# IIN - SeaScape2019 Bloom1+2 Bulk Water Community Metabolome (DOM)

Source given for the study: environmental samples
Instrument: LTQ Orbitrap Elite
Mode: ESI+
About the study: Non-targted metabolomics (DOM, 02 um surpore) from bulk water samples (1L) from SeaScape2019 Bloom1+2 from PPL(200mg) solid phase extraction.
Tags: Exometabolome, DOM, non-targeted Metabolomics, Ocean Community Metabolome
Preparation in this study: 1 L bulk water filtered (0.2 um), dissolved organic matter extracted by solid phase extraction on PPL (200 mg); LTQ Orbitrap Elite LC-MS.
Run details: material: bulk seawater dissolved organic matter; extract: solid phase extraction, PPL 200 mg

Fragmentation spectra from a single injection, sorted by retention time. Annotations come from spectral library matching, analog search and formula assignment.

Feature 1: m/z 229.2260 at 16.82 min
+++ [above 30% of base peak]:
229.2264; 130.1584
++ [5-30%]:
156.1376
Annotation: C13H29N2O+; most likely C13H28N2O as [M+H]+. No structure assigned. (p = 0.99).
Possible structures for C13H28N2O [M+H]+ (probability): 1,1,3-tributylurea, CCCCNC(=O)N(CCCC)CCCC: 0.28; something else: 0.72
Peak formulas, by exact mass: 130.1584 C8H20N+ (loss of C5H9NO); 156.1376 C9H18NO+ (loss of C4H11N); 229.2264 C13H29N2O+ precursor

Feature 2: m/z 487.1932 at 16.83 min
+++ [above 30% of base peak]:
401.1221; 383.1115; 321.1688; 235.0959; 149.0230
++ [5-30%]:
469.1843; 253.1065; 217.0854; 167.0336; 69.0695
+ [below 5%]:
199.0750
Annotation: Ion formula C26H31O9+; adduct and structure open. (p = 0.94).
Peak formulas, by exact mass: 69.0695 C5H9+; 149.0230 C8H5O3+; 167.0336 C8H7O4+; 217.0854 C13H13O3+; 235.0959 C13H15O4+; 253.1065 C13H17O5+; 321.1688 C18H25O5+ (loss of C8H6O4); 383.1115 C21H19O7+ (loss of C5H12O2); 401.1221 C21H21O8+ (loss of C5H10O); 469.1843 C26H29O8+ (loss of H2O)

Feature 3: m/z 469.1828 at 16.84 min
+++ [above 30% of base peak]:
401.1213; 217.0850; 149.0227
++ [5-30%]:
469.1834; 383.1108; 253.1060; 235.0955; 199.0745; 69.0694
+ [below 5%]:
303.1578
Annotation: Ion formula probably C26H29O8+. (p = 0.58).
Peak formulas, by exact mass: 69.0694 C5H9+; 149.0227 C8H5O3+; 199.0745 C13H11O2+; 217.0850 C13H13O3+; 235.0955 C13H15O4+; 253.1060 C13H17O5+; 303.1578 C18H23O4+ (loss of C8H6O4); 383.1108 C21H19O7+ (loss of C5H10O); 401.1213 C21H21O8+ (loss of C5H8); 469.1834 C26H29O8+ precursor

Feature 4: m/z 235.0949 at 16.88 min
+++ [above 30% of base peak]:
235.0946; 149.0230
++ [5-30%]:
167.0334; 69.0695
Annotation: Ion formula C13H15O4+; adduct and structure open. (p = 0.99).
Peak formulas, by exact mass: 69.0695 C5H9+ (loss of C8H6O4); 149.0230 C8H5O3+ (loss of C5H10O); 167.0334 C8H7O4+ (loss of C5H8); 235.0946 C13H15O4+ precursor

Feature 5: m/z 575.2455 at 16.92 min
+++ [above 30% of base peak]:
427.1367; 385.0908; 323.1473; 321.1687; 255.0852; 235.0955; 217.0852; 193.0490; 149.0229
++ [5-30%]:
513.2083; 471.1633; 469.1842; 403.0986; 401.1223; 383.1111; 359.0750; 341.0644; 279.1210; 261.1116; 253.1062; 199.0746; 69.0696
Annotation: C30H39O11+; most likely C30H38O11 as [M+H]+. No structure assigned. (p = 0.95).
Peak formulas, by exact mass: 69.0696 C5H9+; 149.0229 C8H5O3+; 193.0490 C10H9O4+; 199.0746 C13H11O2+; 217.0852 C13H13O3+; 235.0955 C13H15O4+; 253.1062 C13H17O5+; 255.0852 C12H15O6+; 261.1116 C15H17O4+; 279.1210 C15H19O5+; 321.1687 C18H25O5+; 323.1473 C17H23O6+; 341.0644 C18H13O7+; 359.0750 C18H15O8+; 383.1111 C21H19O7+ (loss of C9H20O4); 385.0908 C20H17O8+ (loss of C10H22O3); 401.1223 C21H21O8+ (loss of C9H18O3); 427.1367 C23H23O8+ (loss of C7H16O3); 469.1842 C26H29O8+ (loss of C4H10O3); 471.1633 C25H27O9+ (loss of C5H12O2)

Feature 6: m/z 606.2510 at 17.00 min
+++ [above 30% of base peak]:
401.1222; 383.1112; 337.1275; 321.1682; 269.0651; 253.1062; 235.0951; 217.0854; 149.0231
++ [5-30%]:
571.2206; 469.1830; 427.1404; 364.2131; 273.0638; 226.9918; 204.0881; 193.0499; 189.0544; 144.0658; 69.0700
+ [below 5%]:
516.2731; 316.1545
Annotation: C30H40NO12+; most likely C30H36O12 as [M+NH4]+. No structure assigned. (p = 0.94).
Peak formulas, by exact mass: 69.0700 C5H9+; 149.0231 C8H5O3+; 189.0544 C11H9O3+; 217.0854 C13H13O3+; 235.0951 C13H15O4+; 253.1062 C13H17O5+; 269.0651 C12H13O7+; 321.1682 C18H25O5+; 337.1275 C17H21O7+; 383.1112 C21H19O7+; 401.1222 C21H21O8+; 469.1830 C26H29O8+ (loss of C4H11NO4)

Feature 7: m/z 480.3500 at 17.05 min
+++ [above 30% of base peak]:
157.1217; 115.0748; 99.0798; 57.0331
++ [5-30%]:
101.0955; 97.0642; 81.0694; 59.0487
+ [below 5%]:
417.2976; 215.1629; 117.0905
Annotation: C24H50NO8+; most likely C24H46O8 as [M+NH4]+. No structure assigned. (p = 0.96).
Peak formulas, by exact mass: 57.0331 C3H5O+; 59.0487 C3H7O+; 81.0694 C6H9+; 97.0642 C6H9O+; 99.0798 C6H11O+; 101.0955 C6H13O+; 115.0748 C6H11O2+; 117.0905 C6H13O2+; 157.1217 C9H17O2+; 215.1629 C12H23O3+

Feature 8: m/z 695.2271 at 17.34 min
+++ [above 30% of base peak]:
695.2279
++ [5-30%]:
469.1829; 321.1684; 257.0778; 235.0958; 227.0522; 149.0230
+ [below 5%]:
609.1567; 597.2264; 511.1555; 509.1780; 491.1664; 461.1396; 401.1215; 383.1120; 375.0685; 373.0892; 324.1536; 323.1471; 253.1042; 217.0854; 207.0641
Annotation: C34H40NaO14+; most likely C34H40O14 as [M+Na]+. No structure assigned. (p = 0.91).
Peak formulas, by exact mass: 149.0230 C8H5O3+; 207.0641 C11H11O4+; 217.0854 C13H13O3+; 227.0522 C8H12NaO6+; 235.0958 C13H15O4+; 253.1042 C11H18NaO5+; 257.0778 C13H14NaO4+; 321.1684 C18H25O5+; 323.1471 C17H23O6+; 383.1120 C21H19O7+; 401.1215 C21H21O8+; 461.1396 C21H26NaO10+; 469.1829 C26H29O8+; 491.1664 C26H28NaO8+; 509.1780 C28H29O9+ (loss of C6H11NaO5); 511.1555 C25H28NaO10+ (loss of C9H12O4); 695.2279 C34H40NaO14+ precursor

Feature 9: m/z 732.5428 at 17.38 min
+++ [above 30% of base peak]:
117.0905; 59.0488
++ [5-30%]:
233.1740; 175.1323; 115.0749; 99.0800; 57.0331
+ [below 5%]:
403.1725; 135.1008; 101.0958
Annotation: PPG (12), CC(O)COC(C)COC(C)COC(C)COC(C)COC(C)COC(C)COC(C)COC(C)COC(C)COC(C)COC(C)CO; C36H74O13, [M+NH4]+. No standard was run. Class: Organooxygen compounds. (p = 0.94).
Possible structures for C36H74O13 [M+NH4]+ (probability): PPG (12), CC(O)COC(C)COC(C)COC(C)COC(C)COC(C)COC(C)COC(C)COC(C)COC(C)COC(C)COC(C)CO: 0.94; something else: 0.06
Peak formulas, by exact mass: 57.0331 C3H5O+; 59.0488 C3H7O+; 99.0800 C6H11O+; 115.0749 C6H11O2+; 117.0905 C6H13O2+; 135.1008 C6H15O3+; 175.1323 C9H19O3+; 233.1740 C12H25O4+

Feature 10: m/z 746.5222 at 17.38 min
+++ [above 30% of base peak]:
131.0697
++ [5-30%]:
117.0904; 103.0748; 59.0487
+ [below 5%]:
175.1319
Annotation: C36H76NO14+; most likely C36H72O14 as [M+NH4]+. No structure assigned. Class: Organooxygen compounds. (p = 0.94).
Possible structures for C36H72O14 [M+NH4]+ (probability): CC(O)COC(C)COC(C)COC(C)COC(C)COC(C)COC(C)COC(C)COC(C)COC(C)COC(C)COCCC(=O)O: 0.16; something else: 0.84
Peak formulas, by exact mass: 59.0487 C3H7O+; 103.0748 C5H11O2+; 117.0904 C6H13O2+; 131.0697 C6H11O3+

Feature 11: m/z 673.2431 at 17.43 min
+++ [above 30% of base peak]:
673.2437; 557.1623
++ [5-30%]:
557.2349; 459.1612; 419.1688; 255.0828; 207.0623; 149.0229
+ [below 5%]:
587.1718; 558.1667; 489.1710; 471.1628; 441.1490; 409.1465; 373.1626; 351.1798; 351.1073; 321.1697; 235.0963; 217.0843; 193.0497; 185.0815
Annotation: C32H42NaO14+; most likely C32H42O14 as [M+Na]+. No structure assigned. (p = 0.94).
Peak formulas, by exact mass: 149.0229 C8H5O3+; 193.0497 C10H9O4+; 207.0623 C9H12NaO4+; 217.0843 C13H13O3+; 235.0963 C13H15O4+; 255.0828 C10H16NaO6+; 351.1798 C19H27O6+; 373.1626 C21H25O6+; 419.1688 C22H27O8+; 441.1490 C22H26NaO8+; 459.1612 C22H28NaO9+; 471.1628 C25H27O9+; 489.1710 C23H30NaO10+ (loss of C9H12O4); 557.1623 C26H30NaO12+ (loss of C6H12O2); 587.1718 C27H32NaO13+ (loss of C5H10O); 673.2437 C32H42NaO14+ precursor

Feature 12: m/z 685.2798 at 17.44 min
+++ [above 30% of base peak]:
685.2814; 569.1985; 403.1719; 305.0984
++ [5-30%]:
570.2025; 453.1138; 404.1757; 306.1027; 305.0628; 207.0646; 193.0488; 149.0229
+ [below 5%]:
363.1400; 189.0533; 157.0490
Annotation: C34H46NaO13+; most likely C34H46O13 as [M+Na]+. No structure assigned. (p = 0.95).
Peak formulas, by exact mass: 149.0229 C8H5O3+; 157.0490 C7H9O4+; 193.0488 C10H9O4+; 207.0646 C11H11O4+; 305.0628 C13H14NaO7+; 305.0984 C14H18NaO6+; 363.1400 C17H24NaO7+; 403.1719 C20H28NaO7+; 453.1138 C22H22NaO9+; 569.1985 C28H34NaO11+ (loss of C6H12O2); 685.2814 C34H46NaO13+ precursor

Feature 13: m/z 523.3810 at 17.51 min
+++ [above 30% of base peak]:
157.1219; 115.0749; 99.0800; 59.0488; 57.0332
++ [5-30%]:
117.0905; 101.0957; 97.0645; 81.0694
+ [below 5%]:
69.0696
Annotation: Ion formula C27H55O9+; adduct and structure open. (p = 0.94).
Peak formulas, by exact mass: 57.0332 C3H5O+; 59.0488 C3H7O+; 69.0696 C5H9+; 81.0694 C6H9+; 97.0645 C6H9O+; 99.0800 C6H11O+; 101.0957 C6H13O+; 115.0749 C6H11O2+; 117.0905 C6H13O2+; 157.1219 C9H17O2+

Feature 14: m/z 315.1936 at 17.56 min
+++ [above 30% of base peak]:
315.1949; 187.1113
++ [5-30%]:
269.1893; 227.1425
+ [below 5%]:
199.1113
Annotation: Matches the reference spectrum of 1,4a-dimethyl-9-oxo-7-propan-2-yl-3,4,10,10a-tetrahydro-2H-phenanthrene-1-carboxylic acid. Formula C20H26O3, ion [M+H]+, structure CC(C)c1ccc2c(c1)C(=O)CC1C(C)(C(=O)O)CCCC21C. (Lipids and lipid-like molecules / Prenol lipids).
Peak formulas, by exact mass: 187.1113 C13H15O+ (loss of C7H12O2); 199.1113 C14H15O+ (loss of C6H12O2); 227.1425 C16H19O+ (loss of C4H8O2); 269.1893 C19H25O+ (loss of CH2O2); 315.1949 C20H27O3+ precursor

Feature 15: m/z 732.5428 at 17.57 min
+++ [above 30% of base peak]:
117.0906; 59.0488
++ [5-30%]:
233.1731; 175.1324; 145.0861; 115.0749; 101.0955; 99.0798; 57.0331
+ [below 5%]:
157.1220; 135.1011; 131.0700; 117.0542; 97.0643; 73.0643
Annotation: PPG (12), CC(O)COC(C)COC(C)COC(C)COC(C)COC(C)COC(C)COC(C)COC(C)COC(C)COC(C)COC(C)CO; C36H74O13, [M+NH4]+. No standard was run. Class: Organooxygen compounds. (p = 0.93).
Possible structures for C36H74O13 [M+NH4]+ (probability): PPG (12), CC(O)COC(C)COC(C)COC(C)COC(C)COC(C)COC(C)COC(C)COC(C)COC(C)COC(C)COC(C)CO: 0.93; something else: 0.07
Peak formulas, by exact mass: 57.0331 C3H5O+; 59.0488 C3H7O+; 99.0798 C6H11O+; 101.0955 C6H13O+; 115.0749 C6H11O2+; 117.0542 C5H9O3+; 117.0906 C6H13O2+; 145.0861 C7H13O3+; 157.1220 C9H17O2+; 175.1324 C9H19O3+; 233.1731 C12H25O4+

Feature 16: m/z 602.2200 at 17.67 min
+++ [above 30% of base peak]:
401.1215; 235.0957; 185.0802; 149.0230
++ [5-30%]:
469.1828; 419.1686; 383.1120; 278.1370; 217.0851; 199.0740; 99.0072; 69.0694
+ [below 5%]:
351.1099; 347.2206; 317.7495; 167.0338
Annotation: C30H36NO12+; most likely C30H32O12 as [M+NH4]+. No structure assigned. Class: Carboxylic acids and derivatives. (p = 0.99).
Possible structures for C30H32O12 [M+NH4]+ (probability): CC(C)(COC(=O)C=CC(=O)O)COC(=O)c1ccc(C(=O)OCC(C)(C)COC(=O)c2ccc(C(=O)O)cc2)cc1 (in silico): 0.12; something else: 0.88
Peak formulas, by exact mass: 69.0694 C5H9+; 99.0072 C4H3O3+; 149.0230 C8H5O3+; 167.0338 C8H7O4+; 185.0802 C9H13O4+; 199.0740 C13H11O2+; 217.0851 C13H13O3+; 235.0957 C13H15O4+; 278.1370 C15H20NO4+; 383.1120 C21H19O7+; 401.1215 C21H21O8+; 419.1686 C22H27O8+ (loss of C8H9NO4); 469.1828 C26H29O8+ (loss of C4H7NO4)

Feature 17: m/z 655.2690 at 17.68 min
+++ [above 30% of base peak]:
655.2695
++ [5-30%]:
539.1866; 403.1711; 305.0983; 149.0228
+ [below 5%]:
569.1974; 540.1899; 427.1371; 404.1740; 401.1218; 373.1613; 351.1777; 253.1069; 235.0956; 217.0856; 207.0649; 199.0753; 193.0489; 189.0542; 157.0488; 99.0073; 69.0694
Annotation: C33H44NaO12+; most likely C33H44O12 as [M+Na]+. No structure assigned. (p = 0.94).
Peak formulas, by exact mass: 69.0694 C5H9+; 99.0073 C4H3O3+; 149.0228 C8H5O3+; 157.0488 C7H9O4+; 189.0542 C11H9O3+; 193.0489 C10H9O4+; 199.0753 C13H11O2+; 207.0649 C11H11O4+; 217.0856 C13H13O3+; 235.0956 C13H15O4+; 253.1069 C13H17O5+; 305.0983 C14H18NaO6+; 373.1613 C19H26NaO6+; 403.1711 C20H28NaO7+; 427.1371 C23H23O8+; 539.1866 C27H32NaO10+ (loss of C6H12O2); 569.1974 C28H34NaO11+ (loss of C5H10O); 655.2695 C33H44NaO12+ precursor

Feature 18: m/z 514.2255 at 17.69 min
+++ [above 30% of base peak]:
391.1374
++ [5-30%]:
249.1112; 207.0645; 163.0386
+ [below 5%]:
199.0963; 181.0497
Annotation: Unassigned.

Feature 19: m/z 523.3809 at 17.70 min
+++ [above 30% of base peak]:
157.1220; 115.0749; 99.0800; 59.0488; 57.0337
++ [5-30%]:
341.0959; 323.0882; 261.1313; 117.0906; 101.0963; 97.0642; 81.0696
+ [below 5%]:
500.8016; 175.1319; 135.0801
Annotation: C27H55O9+; most likely C27H54O9 as [M+H]+. No structure assigned. Class: Organooxygen compounds. (p = 0.91).
Possible structures (probability): PPG (9), CC(O)COC(C)COC(C)COC(C)COC(C)COC(C)COC(C)COC(C)COC(C)CO as [M+H-H2O]+: 0.16; C=CCOCC(C)OCC(C)OCC(C)OCC(C)OCC(C)OCC(C)OCC(C)OCC(C)O as [M+H]+ (in silico): 0.14; C=CCOC(C)COC(C)COC(C)COC(C)COC(C)COC(C)COC(C)COC(C)CO as [M+H]+ (in silico): 0.03; something else: 0.67
Peak formulas, by exact mass: 57.0337 C3H5O+; 59.0488 C3H7O+; 81.0696 C6H9+; 97.0642 C6H9O+; 99.0800 C6H11O+; 101.0963 C6H13O+; 115.0749 C6H11O2+; 117.0906 C6H13O2+; 157.1220 C9H17O2+; 261.1313 C12H21O6+

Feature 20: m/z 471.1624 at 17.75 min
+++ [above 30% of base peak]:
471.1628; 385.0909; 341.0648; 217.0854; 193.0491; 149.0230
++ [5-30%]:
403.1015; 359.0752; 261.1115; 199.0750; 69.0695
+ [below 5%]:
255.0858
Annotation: Ion formula C25H27O9+; adduct and structure open. Another ion of the same compound would help confirm this. (p = 0.96).
Peak formulas, by exact mass: 69.0695 C5H9+; 149.0230 C8H5O3+; 193.0491 C10H9O4+; 199.0750 C13H11O2+; 217.0854 C13H13O3+; 261.1115 C15H17O4+; 341.0648 C18H13O7+ (loss of C7H14O2); 359.0752 C18H15O8+ (loss of C7H12O); 385.0909 C20H17O8+ (loss of C5H10O); 403.1015 C20H19O9+ (loss of C5H8); 471.1628 C25H27O9+ precursor

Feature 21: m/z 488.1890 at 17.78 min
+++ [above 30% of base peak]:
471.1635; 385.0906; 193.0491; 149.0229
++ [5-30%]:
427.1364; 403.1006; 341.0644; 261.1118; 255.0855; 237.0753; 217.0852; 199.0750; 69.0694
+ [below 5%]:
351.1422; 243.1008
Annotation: C25H30NO9+; most likely C25H26O9 as [M+NH4]+. No structure assigned. (p = 0.95).
Peak formulas, by exact mass: 69.0694 C5H9+; 149.0229 C8H5O3+; 193.0491 C10H9O4+; 199.0750 C13H11O2+; 217.0852 C13H13O3+; 237.0753 C12H13O5+; 255.0855 C12H15O6+; 261.1118 C15H17O4+; 341.0644 C18H13O7+ (loss of C7H17NO2); 351.1422 C18H23O7+ (loss of C7H7NO2); 385.0906 C20H17O8+ (loss of C5H13NO); 403.1006 C20H19O9+ (loss of C5H11N); 427.1364 C23H23O8+ (loss of C2H7NO); 471.1635 C25H27O9+ (loss of NH3)

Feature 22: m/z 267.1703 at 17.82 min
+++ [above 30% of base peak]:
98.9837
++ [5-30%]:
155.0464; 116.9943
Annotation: Tributyl phosphate, CCCCOP(=O)(OCCCC)OCCCC; C12H27O4P, [M+H]+. No standard was run. Class: Organic phosphoric acids and derivatives. (p = 0.90).
Possible structures for C12H27O4P [M+H]+ (probability): Tributyl phosphate, CCCCOP(=O)(OCCCC)OCCCC: 0.90; something else: 0.10
Peak formulas, by exact mass: 98.9837 H4O4P+ (loss of C12H24); 155.0464 C4H12O4P+ (loss of C8H16)

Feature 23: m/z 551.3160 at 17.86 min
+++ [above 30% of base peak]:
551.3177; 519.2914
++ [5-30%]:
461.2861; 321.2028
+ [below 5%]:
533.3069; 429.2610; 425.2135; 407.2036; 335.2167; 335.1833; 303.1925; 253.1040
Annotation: C28H48NaO9+; most likely C28H48O9 as [M+Na]+. No structure assigned. (p = 0.99).
Peak formulas, by exact mass: 253.1040 C11H18NaO5+; 303.1925 C17H28NaO3+; 321.2028 C17H30NaO4+; 407.2036 C20H32NaO7+ (loss of C8H16O2); 425.2135 C20H34NaO8+ (loss of C8H14O); 429.2610 C26H37O5+ (loss of C2H11NaO4); 461.2861 C25H42NaO6+ (loss of C3H6O3); 519.2914 C27H44NaO8+ (loss of CH4O); 533.3069 C28H46NaO8+ (loss of H2O); 551.3177 C28H48NaO9+ precursor

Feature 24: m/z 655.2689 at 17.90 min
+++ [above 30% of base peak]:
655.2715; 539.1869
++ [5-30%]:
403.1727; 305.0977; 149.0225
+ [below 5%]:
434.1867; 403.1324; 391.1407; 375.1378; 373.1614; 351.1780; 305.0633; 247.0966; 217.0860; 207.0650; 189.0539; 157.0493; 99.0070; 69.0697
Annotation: C33H44NaO12+; most likely C33H44O12 as [M+Na]+. No structure assigned. (p = 0.96).
Peak formulas, by exact mass: 99.0070 C4H3O3+; 149.0225 C8H5O3+; 157.0493 C7H9O4+; 189.0539 C11H9O3+; 207.0650 C11H11O4+; 217.0860 C13H13O3+; 305.0977 C14H18NaO6+; 351.1780 C19H27O6+; 373.1614 C19H26NaO6+; 403.1727 C22H27O7+; 539.1869 C27H32NaO10+ (loss of C6H12O2); 655.2715 C33H44NaO12+ precursor

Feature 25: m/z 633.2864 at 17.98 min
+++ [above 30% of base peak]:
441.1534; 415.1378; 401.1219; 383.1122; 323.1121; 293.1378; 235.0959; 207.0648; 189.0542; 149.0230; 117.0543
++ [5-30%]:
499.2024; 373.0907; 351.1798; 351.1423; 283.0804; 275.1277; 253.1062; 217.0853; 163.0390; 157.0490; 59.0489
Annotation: C33H45O12+; most likely C33H44O12 as [M+H]+. No structure assigned. (p = 0.92).
Peak formulas, by exact mass: 59.0489 C3H7O+; 117.0543 C5H9O3+; 149.0230 C8H5O3+; 157.0490 C7H9O4+; 163.0390 C9H7O3+; 189.0542 C11H9O3+; 207.0648 C11H11O4+; 217.0853 C13H13O3+; 235.0959 C13H15O4+; 253.1062 C13H17O5+; 283.0804 C13H15O7+; 293.1378 C16H21O5+; 323.1121 C16H19O7+; 351.1423 C18H23O7+; 351.1798 C19H27O6+; 373.0907 C19H17O8+; 401.1219 C21H21O8+; 415.1378 C22H23O8+; 441.1534 C24H25O8+ (loss of C9H20O4)
